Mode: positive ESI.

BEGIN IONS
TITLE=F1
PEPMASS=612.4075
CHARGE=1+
183.1508 39 C10H19N2O+
201.1590 3
211.1444 65 C11H19N2O2+
212.1440 7 C15H18N+
214.1568 7 C10H20N3O2+
215.1420 7
232.1671 3
268.2005 4 C9H26N5O4+
296.1969 100
297.2003 18
299.2072 7
324.2322 6
353.2526 3
381.2457 31
382.2532 5
509.3073 8
594.3956 5
612.4133 11 C29H54N7O7+ precursor
END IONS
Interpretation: Ion formula C29H54N7O7+; adduct and structure open. tR 377 s.

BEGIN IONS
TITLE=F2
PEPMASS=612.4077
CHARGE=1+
183.1499 33 C10H19N2O+
184.1524 7
201.1651 7 C15H21+
211.1445 96 C11H19N2O2+
212.1465 8
214.1201 9 C9H16N3O3+
214.1616 7
215.1769 8 C11H23N2O2+
279.0899 9 C15H11N4O2+
296.1956 100
297.2009 18
324.2292 10 C17H30N3O3+
381.2520 45 C19H33N4O4+
382.2360 7 C19H32N3O5+
409.2827 9 C21H37N4O4+
509.3042 15
610.8630 16
612.3988 7
END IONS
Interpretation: Ion formula C29H54N7O7+; adduct and structure open. tR 380 s.

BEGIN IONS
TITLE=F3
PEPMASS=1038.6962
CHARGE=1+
269.1877 12 C14H25N2O3+
340.2610 14 C18H34N3O3+
368.2539 50
369.2568 11
453.3068 100
454.3105 26
469.2782 7
510.3277 16
567.3502 46
568.3524 14
586.3926 8
666.4184 38
667.4266 13
751.4715 45 C31H63N10O11+
752.4770 18
808.4938 16
809.4993 10 C33H67N11O12+•
921.5803 9 C44H77N10O11+ (loss of C6H15NO)
END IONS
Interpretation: Ion C50H92N11O12+, likely [M+H]+ of C50H91N11O12; structure open. Likely class: Polypeptides. tR 381 s.
Possible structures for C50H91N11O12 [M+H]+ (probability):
CCCCCCCC(=O)NC(C)(C)C(=O)NCC(=O)NC(C(=O)NC(C)(C)C(=O)NCC(=O)NCC(=O)NC(C(=O)NC(C)(C)C(=O)NCC(=O)NC(C(=O)NC(CO)CC(C)C)C(C)CC)C(C)C)C(C)C (0.48)
something else (0.52)

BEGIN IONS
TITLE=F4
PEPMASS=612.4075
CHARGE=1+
128.0751 6
183.1515 22
184.1569 7
211.1449 63 C11H19N2O2+
212.1466 9
214.1582 4
215.1348 8
215.1696 4
296.1960 100
297.2017 27
310.2039 5
381.2481 32 C14H33N6O6+
407.2274 4
509.3051 5
594.3944 4
595.3894 4
605.3860 4
612.4107 15 C29H54N7O7+ precursor
END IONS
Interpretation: Ion formula C29H54N7O7+; adduct and structure open. tR 382 s.

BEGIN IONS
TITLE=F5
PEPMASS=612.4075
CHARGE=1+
183.1499 23 C10H19N2O+
197.1317 4
211.1444 54 C11H19N2O2+
212.1508 5 C9H18N5O+
214.1201 6 C9H16N3O3+
214.1563 4
215.1384 7
215.1739 5
232.1663 4 C10H22N3O3+
268.1953 3
296.1958 100
297.2014 17
299.2106 2
379.2419 3
381.2472 26 C14H33N6O6+
382.2559 6 C16H36N3O7+
509.3108 5 C24H41N6O6+ (loss of C5H13NO)
612.4131 9 C29H54N7O7+ precursor
END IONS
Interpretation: Ion formula C29H54N7O7+; adduct and structure open. tR 390 s.

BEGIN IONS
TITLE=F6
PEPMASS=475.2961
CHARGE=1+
251.0476 100 C12H12O4P+
252.0517 12
269.0557 2
307.1096 83 C16H20O4P+ (loss of C12H24)
308.1149 20
309.1145 2
363.1706 58
364.1724 16
419.2370 3
END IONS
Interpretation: Ion C28H44O4P+, likely [M+H]+ of C28H43O4P; structure open. tR 420 s.
Possible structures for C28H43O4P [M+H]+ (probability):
bis(2,4-ditert-butylphenyl) hydrogen phosphate, CC(C)(C)c1ccc(OP(=O)(O)Oc2ccc(C(C)(C)C)cc2C(C)(C)C)c(C(C)(C)C)c1 (0.30)
bis(2,6-ditert-butylphenyl) hydrogen phosphate, CC(C)(C)c1cccc(C(C)(C)C)c1OP(=O)(O)Oc1c(C(C)(C)C)cccc1C(C)(C)C (0.07)
CC(C)(C)CC(C)(C)c1ccc(OP(=O)(O)Oc2ccc(C(C)(C)CC(C)(C)C)cc2)cc1 (0.04)
bis(3,5-ditert-butylphenyl) hydrogen phosphate, CC(C)(C)c1cc(OP(=O)(O)Oc2cc(C(C)(C)C)cc(C(C)(C)C)c2)cc(C(C)(C)C)c1 (0.03)
something else (0.56)

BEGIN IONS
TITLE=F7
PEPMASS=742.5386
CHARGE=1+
95.0916 4
109.1053 5
121.1051 5
123.1219 4
135.1199 5
149.1364 4
163.1516 4
184.0744 5
247.2440 4
263.2371 10
265.2529 11 C18H33O+
306.2813 5 C20H36NO+
308.2957 6 C20H38NO+
337.2723 6
339.2905 6 C21H39O3+
601.5179 100
602.5222 46
603.5278 11
END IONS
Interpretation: [M+H]+ of PE 36:3, C41H76NO8P (rule-based lipid annotation). tR 481 s.

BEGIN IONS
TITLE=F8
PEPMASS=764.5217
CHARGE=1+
120.9699 20 C2H2O4P+
125.0025 4
145.9965 4
146.9842 8 C4H4O4P+
164.0109 60
184.0751 100
185.0778 4
341.3080 8 C21H41O3+
439.2246 5 C21H37NaO6P+
601.5211 13
602.5206 7
621.4841 7
623.5054 28
624.5046 12
625.5190 9
721.4768 16
722.4785 9 C38H70NNaO8P+ (loss of C3H6)
764.5217 13 C41H76NNaO8P+ precursor
END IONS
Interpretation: Ion formula C41H76NNaO8P+; adduct and structure open. tR 484 s.

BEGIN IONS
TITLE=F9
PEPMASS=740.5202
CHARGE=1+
95.0930 9
109.1078 11
119.0865 10 C9H11+
121.1027 11 C9H13+
151.0988 8
164.0098 18
184.0801 11
195.0066 8 C5H8O6P+
263.2416 8
264.2440 8
306.2774 16
337.2682 13
493.3139 8
599.5005 100
600.5058 56
601.5045 12
603.5377 11 C39H71O4+ (loss of C2H4NO4P)
738.5790 8
END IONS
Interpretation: Ion formula C41H75NO8P+; adduct and structure open. tR 579 s.

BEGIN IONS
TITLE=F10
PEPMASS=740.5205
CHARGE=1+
109.1098 17
123.1209 9
137.1346 10
149.1350 10
163.1515 10
164.0097 10
175.1504 15
184.0763 12 C12H10NO+
263.2374 18 C18H31O+
337.2760 10 C21H37O3+
599.4457 20 C34H64O6P+ (loss of C7H11NO2)
599.5001 100
600.5061 59
601.5107 16
602.5082 24
603.5110 21
701.4340 49
702.4354 24
END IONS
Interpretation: Ion formula C41H75NO8P+; adduct and structure open. tR 588 s.

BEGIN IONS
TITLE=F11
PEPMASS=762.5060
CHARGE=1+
120.9711 26
164.0114 100
184.0751 84
185.0819 15 C9H13O4+
265.2550 11 C18H33O+
457.2343 11 C21H39NaO7P+
599.4944 18
600.5026 18 C38H66NO4+ (loss of C3H8NaO4P)
603.5275 9
603.5600 10
621.4832 38
622.4886 15
623.4867 12
719.4587 23
720.4641 18 C38H68NNaO8P+ (loss of C3H6)
721.4690 9
723.4946 10 C39H73NaO8P+ (loss of C2HN)
762.5122 25 C41H74NNaO8P+ precursor
END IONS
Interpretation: Ion formula C41H74NNaO8P+; adduct and structure open. tR 590 s.

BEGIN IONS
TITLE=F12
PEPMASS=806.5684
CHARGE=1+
109.1023 5 C8H13+
123.1165 7
137.1328 5 C10H17+
146.9845 100 C4H4O4P+
165.0000 8
265.2512 6
468.2511 6
601.5137 41
602.5305 18
623.4236 8
623.4995 70
624.4422 5 C35H63NO6P+ (loss of C11H18O2)
624.4971 24 C33H71NO7P+ (loss of C13H10O)
625.5120 9
747.4984 24 C43H72O8P+ (loss of C3H9N)
748.4852 14
749.4910 8
806.5706 31 C46H81NO8P+ precursor
END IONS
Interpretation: Lipid PC 38:6 (C46H80NO8P, [M+H]+); chains and positions are not fixed. tR 697 s.

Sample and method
Species: Trachymyrmex septentrionalis
Instrument: impact
Extract: dichloromethane-methanol 2:1
Treatment: control (PBS)
Material: ant
Project: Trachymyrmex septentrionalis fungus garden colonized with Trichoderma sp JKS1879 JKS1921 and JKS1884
